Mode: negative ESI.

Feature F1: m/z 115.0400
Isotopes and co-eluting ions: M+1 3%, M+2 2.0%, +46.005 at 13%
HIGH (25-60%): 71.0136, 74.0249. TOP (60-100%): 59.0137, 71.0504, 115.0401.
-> Likely formula C5H8O3 ([M-H]-, ion C5H7O3-). RT = 1342 s Energy setting: 40.
Peak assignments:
- 115.0401 C5H7O3- precursor
- 71.0504 C4H7O-
- 71.0136 C3H3O2-
- 59.0137 C2H3O2-
Candidates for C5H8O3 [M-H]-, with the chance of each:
- 5-oxopentanoate, O=CCCCC(=O)O 0.34
- other 0.66

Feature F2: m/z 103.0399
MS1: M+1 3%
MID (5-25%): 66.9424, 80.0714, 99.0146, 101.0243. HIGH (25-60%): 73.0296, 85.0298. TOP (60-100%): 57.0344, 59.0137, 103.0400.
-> Composition C4H7O3-; not identified further. RT = 1343 s Energy setting: 40.
Peak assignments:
- 103.0400 C4H7O3- precursor
- 85.0298 C4H5O2-
- 73.0296 C3H5O2-
- 59.0137 C2H3O2-
- 57.0344 C3H5O-

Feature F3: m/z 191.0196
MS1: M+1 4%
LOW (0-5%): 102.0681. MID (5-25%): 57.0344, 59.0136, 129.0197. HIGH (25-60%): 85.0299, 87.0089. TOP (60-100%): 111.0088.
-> C6H8O7, seen as [M-H]-. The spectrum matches Citric acid, O=C(O)CC(O)(CC(=O)O)C(=O)O (MSI level 2). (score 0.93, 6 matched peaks). RT = 1345 s Energy setting: 40.
Peak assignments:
- 129.0197 C5H5O4-
- 111.0088 C5H3O3-
- 87.0089 C3H3O3-
- 85.0299 C4H5O2-
- 59.0136 C2H3O2- acetate or sugar cross-ring ion
- 57.0344 C3H5O-

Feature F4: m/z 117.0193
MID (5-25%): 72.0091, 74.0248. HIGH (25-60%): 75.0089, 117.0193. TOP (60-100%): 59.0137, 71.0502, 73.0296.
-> Composition C4H5O4-; not identified further. RT = 1345 s Energy setting: 40.
Peak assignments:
- 117.0193 C4H5O4- precursor
- 75.0089 C2H3O3-
- 73.0296 C3H5O2-
- 59.0137 C2H3O2-

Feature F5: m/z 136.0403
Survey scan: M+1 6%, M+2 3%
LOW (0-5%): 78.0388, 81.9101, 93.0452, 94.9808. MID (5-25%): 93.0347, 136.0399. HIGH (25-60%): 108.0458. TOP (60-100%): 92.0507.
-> Likely formula C7H7NO2 ([M-H]-, ion C7H6NO2-). RT = 1347 s Energy setting: 40.
Peak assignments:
- 136.0399 C7H6NO2- precursor
- 108.0458 C6H6NO-
- 93.0347 C6H5O-
- 92.0507 C6H6N-
Candidates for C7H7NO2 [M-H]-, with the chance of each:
- 2-Aminobenzoic acid, Nc1ccccc1C(=O)O 0.05
- N-hydroxy-N-phenylformamide, O=CN(O)c1ccccc1 0.03
- 4-aminobenzoic acid, Nc1ccc(C(=O)O)cc1 0.03
- other 0.89

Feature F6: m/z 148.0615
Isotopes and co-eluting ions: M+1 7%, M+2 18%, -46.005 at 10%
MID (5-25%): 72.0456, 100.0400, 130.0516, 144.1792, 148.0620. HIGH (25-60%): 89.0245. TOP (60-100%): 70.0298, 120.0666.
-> Ion formula probably C5H10NO4-. RT = 1349 s Energy setting: 40.
Peak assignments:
- 148.0620 C5H10NO4- precursor
- 130.0516 C5H8NO3-
- 120.0666 C4H10NO3-
- 100.0400 C4H6NO2-
- 89.0245 C3H5O3-
- 72.0456 C3H6NO-
- 70.0298 C3H4NO-

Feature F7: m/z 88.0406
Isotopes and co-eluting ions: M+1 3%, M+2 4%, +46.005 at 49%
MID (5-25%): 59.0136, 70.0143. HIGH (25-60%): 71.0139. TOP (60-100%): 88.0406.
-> Composition C3H6NO2-; not identified further. Possibly formed in the source. RT = 1349 s Energy setting: 40.
Peak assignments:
- 88.0406 C3H6NO2- precursor
- 71.0139 C3H3O2-
- 59.0136 C2H3O2-

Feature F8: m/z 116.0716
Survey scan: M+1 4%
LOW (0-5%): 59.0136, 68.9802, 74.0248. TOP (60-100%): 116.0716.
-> Composition C5H10NO2-; not identified further. RT = 1350 s Energy setting: 40.
Peak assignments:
- 116.0716 C5H10NO2- precursor
- 74.0248 C2H4NO2-
- 59.0136 C2H3O2-

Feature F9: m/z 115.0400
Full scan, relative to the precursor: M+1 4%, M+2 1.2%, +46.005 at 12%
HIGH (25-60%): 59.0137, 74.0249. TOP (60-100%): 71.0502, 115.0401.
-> Likely formula C5H8O3 ([M-H]-, ion C5H7O3-). RT = 1354 s Energy setting: 40.
Peak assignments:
- 115.0401 C5H7O3- precursor
- 71.0502 C4H7O-
- 59.0137 C2H3O2-
Candidates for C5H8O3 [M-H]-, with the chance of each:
- 5-oxopentanoate, O=CCCCC(=O)O 0.28
- 3-hydroxypent-3-enoic acid, CC=C(O)CC(=O)O 0.09
- 4-hydroxypent-2-enoic acid, CC(O)C=CC(=O)O 0.03
- other 0.60

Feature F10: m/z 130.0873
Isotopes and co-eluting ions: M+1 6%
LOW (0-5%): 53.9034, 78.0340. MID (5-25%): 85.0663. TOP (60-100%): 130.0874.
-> Composition C6H12NO2-; not identified further. RT = 1356 s Energy setting: 40.
Peak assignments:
- 130.0874 C6H12NO2- precursor
- 85.0663 C5H9O-
- 78.0340 C5H4N-

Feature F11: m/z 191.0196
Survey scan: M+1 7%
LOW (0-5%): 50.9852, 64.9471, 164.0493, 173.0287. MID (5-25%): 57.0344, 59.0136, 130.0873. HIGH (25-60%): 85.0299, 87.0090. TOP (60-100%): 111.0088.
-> [M-H]- of Citric acid (C6H8O7); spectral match. O=C(O)CC(O)(CC(=O)O)C(=O)O. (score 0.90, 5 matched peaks). RT = 1356 s Energy setting: 40.
Peak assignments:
- 111.0088 C5H3O3-
- 87.0090 C3H3O3-
- 85.0299 C4H5O2-
- 59.0136 C2H3O2- acetate or sugar cross-ring ion
- 57.0344 C3H5O-

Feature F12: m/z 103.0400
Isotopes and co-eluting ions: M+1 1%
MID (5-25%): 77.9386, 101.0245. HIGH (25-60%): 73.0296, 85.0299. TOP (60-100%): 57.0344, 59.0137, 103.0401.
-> Composition C4H7O3-; not identified further. RT = 1356 s Energy setting: 40.
Peak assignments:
- 103.0401 C4H7O3- precursor
- 85.0299 C4H5O2-
- 73.0296 C3H5O2-
- 59.0137 C2H3O2-
- 57.0344 C3H5O-

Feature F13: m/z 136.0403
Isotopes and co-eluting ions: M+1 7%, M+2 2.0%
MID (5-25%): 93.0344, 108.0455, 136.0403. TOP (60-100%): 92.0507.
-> Likely formula C7H7NO2 ([M-H]-, ion C7H6NO2-). RT = 1358 s Energy setting: 40.
Peak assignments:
- 136.0403 C7H6NO2- precursor
- 108.0455 C6H6NO-
- 93.0344 C6H5O-
- 92.0507 C6H6N-
Candidates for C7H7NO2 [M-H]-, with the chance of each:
- 2-Aminobenzoic acid, Nc1ccccc1C(=O)O 0.05
- N-hydroxy-N-phenylformamide, O=CN(O)c1ccccc1 0.03
- 4-aminobenzoic acid, Nc1ccc(C(=O)O)cc1 0.03
- other 0.89

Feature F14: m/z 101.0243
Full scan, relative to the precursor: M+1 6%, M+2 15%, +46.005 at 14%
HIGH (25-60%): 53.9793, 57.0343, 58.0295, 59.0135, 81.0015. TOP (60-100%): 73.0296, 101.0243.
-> Likely formula C4H6O3 ([M-H]-, ion C4H5O3-). RT = 1358 s Energy setting: 40.
Peak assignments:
- 101.0243 C4H5O3- precursor
- 73.0296 C3H5O2-
- 59.0135 C2H3O2-
- 57.0343 C3H5O-
Candidates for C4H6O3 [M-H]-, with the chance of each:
- 2-Oxobutyric acid, CCC(=O)C(=O)O 0.35
- Methylmalonic acid semialdehyde, CC(C=O)C(=O)O 0.06
- Methyl pyruvate, COC(=O)C(C)=O 0.05
- 3-hydroxybut-2-enoic acid, CC(O)=CC(=O)O 0.04
- 1-hydroxybutane-2,3-dione, CC(=O)C(=O)CO (in silico) 0.03
- other 0.47

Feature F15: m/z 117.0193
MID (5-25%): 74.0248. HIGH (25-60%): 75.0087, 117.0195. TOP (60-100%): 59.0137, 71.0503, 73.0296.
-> Composition C4H5O4-; not identified further. RT = 1359 s Energy setting: 40.
Peak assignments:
- 117.0195 C4H5O4- precursor
- 75.0087 C2H3O3-
- 73.0296 C3H5O2-
- 59.0137 C2H3O2-

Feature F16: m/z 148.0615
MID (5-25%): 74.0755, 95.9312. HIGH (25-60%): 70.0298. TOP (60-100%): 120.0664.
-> Composition C5H10NO4-; not identified further. RT = 1361 s Energy setting: 40.
Peak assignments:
- 120.0664 C4H10NO3-
- 70.0298 C3H4NO-

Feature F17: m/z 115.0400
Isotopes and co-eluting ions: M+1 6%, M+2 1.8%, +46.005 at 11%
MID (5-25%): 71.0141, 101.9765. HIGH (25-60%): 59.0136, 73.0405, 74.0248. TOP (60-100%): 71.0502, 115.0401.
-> Likely formula C5H8O3 ([M-H]-, ion C5H7O3-). RT = 1367 s Energy setting: 40.
Peak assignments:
- 115.0401 C5H7O3- precursor
- 71.0502 C4H7O-
- 71.0141 C3H3O2-
- 59.0136 C2H3O2-
Candidates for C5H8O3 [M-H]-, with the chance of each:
- 5-oxopentanoate, O=CCCCC(=O)O 0.28
- 3-hydroxypent-3-enoic acid, CC=C(O)CC(=O)O 0.09
- 4-hydroxypent-2-enoic acid, CC(O)C=CC(=O)O 0.03
- other 0.60

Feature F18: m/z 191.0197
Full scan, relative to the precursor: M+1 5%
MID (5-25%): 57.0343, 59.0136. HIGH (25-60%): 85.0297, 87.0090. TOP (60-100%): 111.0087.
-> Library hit: Citric acid; C6H8O7; [M-H]-; OC(=O)CC(O)(CC(=O)O)C(=O)O. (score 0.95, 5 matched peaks). RT = 1367 s Energy setting: 40.
Peak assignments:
- 111.0087 C5H3O3-
- 87.0090 C3H3O3-
- 85.0297 C4H5O2-
- 59.0136 C2H3O2- acetate or sugar cross-ring ion
- 57.0343 C3H5O-

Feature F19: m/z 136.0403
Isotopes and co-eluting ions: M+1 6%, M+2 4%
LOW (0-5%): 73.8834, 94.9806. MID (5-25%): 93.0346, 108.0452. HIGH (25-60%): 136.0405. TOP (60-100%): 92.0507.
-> Likely formula C7H7NO2 ([M-H]-, ion C7H6NO2-). RT = 1369 s Energy setting: 40.
Peak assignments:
- 136.0405 C7H6NO2- precursor
- 108.0452 C6H6NO-
- 93.0346 C6H5O-
- 92.0507 C6H6N-
Candidates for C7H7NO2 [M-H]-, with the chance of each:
- 2-Aminobenzoic acid, Nc1ccccc1C(=O)O 0.05
- N-hydroxy-N-phenylformamide, O=CN(O)c1ccccc1 0.03
- 4-aminobenzoic acid, Nc1ccc(C(=O)O)cc1 0.03
- other 0.89

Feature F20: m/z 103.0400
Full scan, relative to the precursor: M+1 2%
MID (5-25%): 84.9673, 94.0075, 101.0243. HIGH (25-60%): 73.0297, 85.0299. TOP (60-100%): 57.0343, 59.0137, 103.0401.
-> Composition C4H7O3-; not identified further. RT = 1369 s Energy setting: 40.
Peak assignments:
- 103.0401 C4H7O3- precursor
- 85.0299 C4H5O2-
- 73.0297 C3H5O2-
- 59.0137 C2H3O2-
- 57.0343 C3H5O-

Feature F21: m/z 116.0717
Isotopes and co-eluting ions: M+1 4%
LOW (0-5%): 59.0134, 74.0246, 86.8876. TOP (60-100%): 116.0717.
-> Composition C5H10NO2-; not identified further. RT = 1372 s Energy setting: 40.
Peak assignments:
- 116.0717 C5H10NO2- precursor
- 74.0246 C2H4NO2-
- 59.0134 C2H3O2-

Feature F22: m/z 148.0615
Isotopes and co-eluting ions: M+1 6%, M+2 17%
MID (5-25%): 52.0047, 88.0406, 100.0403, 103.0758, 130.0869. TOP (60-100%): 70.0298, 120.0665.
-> Composition C5H10NO4-; not identified further. RT = 1376 s Energy setting: 40.
Peak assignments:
- 120.0665 C4H10NO3-
- 100.0403 C4H6NO2-
- 88.0406 C3H6NO2-
- 70.0298 C3H4NO-

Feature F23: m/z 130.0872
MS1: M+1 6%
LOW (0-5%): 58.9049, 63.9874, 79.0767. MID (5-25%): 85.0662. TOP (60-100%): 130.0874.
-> Composition C6H12NO2-; not identified further. RT = 1377 s Energy setting: 40.
Peak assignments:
- 130.0874 C6H12NO2- precursor
- 85.0662 C5H9O-

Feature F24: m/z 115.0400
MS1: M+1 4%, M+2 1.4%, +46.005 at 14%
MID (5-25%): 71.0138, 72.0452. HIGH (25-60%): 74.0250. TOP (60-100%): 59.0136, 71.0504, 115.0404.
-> Likely formula C5H8O3 ([M-H]-, ion C5H7O3-). RT = 1378 s Energy setting: 40.
Peak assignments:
- 115.0404 C5H7O3- precursor
- 71.0504 C4H7O-
- 71.0138 C3H3O2-
- 59.0136 C2H3O2-
Candidates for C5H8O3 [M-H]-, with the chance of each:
- 5-oxopentanoate, O=CCCCC(=O)O 0.34
- other 0.66

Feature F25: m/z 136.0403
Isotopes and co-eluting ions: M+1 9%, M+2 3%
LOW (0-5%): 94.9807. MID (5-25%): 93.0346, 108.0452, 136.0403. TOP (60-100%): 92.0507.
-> Likely formula C7H7NO2 ([M-H]-, ion C7H6NO2-). RT = 1379 s Energy setting: 40.
Peak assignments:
- 136.0403 C7H6NO2- precursor
- 108.0452 C6H6NO-
- 93.0346 C6H5O-
- 92.0507 C6H6N-
Candidates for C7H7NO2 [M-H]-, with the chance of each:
- 2-Aminobenzoic acid, Nc1ccccc1C(=O)O 0.05
- N-hydroxy-N-phenylformamide, O=CN(O)c1ccccc1 0.03
- 4-aminobenzoic acid, Nc1ccc(C(=O)O)cc1 0.03
- other 0.89

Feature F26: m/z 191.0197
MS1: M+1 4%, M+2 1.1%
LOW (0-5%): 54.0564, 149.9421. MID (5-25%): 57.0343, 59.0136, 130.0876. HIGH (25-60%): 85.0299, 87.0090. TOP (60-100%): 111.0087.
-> Citric acid, C6H8O7, [M-H]-, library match (level 2). SMILES O=C(O)CC(O)(CC(=O)O)C(=O)O. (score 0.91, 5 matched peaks). RT = 1379 s Energy setting: 40.
Peak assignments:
- 111.0087 C5H3O3-
- 87.0090 C3H3O3-
- 85.0299 C4H5O2-
- 59.0136 C2H3O2- acetate or sugar cross-ring ion
- 57.0343 C3H5O-

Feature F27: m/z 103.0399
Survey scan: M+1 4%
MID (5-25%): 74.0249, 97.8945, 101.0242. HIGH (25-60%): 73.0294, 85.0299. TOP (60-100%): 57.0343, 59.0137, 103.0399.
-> Composition C4H7O3-; not identified further. RT = 1381 s Energy setting: 40.
Peak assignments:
- 103.0399 C4H7O3- precursor
- 85.0299 C4H5O2-
- 73.0294 C3H5O2-
- 59.0137 C2H3O2-
- 57.0343 C3H5O-

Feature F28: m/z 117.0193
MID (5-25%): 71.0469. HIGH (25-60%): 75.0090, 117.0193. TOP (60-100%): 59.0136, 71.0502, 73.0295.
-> Composition C4H5O4-; not identified further. RT = 1381 s Energy setting: 40.
Peak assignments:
- 117.0193 C4H5O4- precursor
- 75.0090 C2H3O3-
- 73.0295 C3H5O2-
- 59.0136 C2H3O2-

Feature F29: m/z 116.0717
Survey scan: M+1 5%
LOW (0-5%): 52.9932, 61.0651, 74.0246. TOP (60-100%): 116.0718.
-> Composition C5H10NO2-; not identified further. RT = 1383 s Energy setting: 40.
Peak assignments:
- 116.0718 C5H10NO2- precursor
- 74.0246 C2H4NO2-
- 61.0651 C3H9O-

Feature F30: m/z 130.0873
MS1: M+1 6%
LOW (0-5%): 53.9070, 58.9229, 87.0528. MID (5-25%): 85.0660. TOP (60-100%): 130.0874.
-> Composition C6H12NO2-; not identified further. RT = 1388 s Energy setting: 40.
Peak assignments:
- 130.0874 C6H12NO2- precursor
- 85.0660 C5H9O-

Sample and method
Species: Mus musculus
Instrument: Thermo Q Exactive Orbitrap
Preparation in this study: T cells washed with saline, extracted in 80% methanol with three freeze-thaw cycles, overnight at -20 C; supernatant analysed by HILIC (XBridge Amide) LC-MS/MS on Q Exactive Orbitrap, polarity switching.
Sample: extract: 80% methanol; material: T cells; chromatography: HILIC; XBridge Amide (100 x 4.6mm,3.5um)
Accession: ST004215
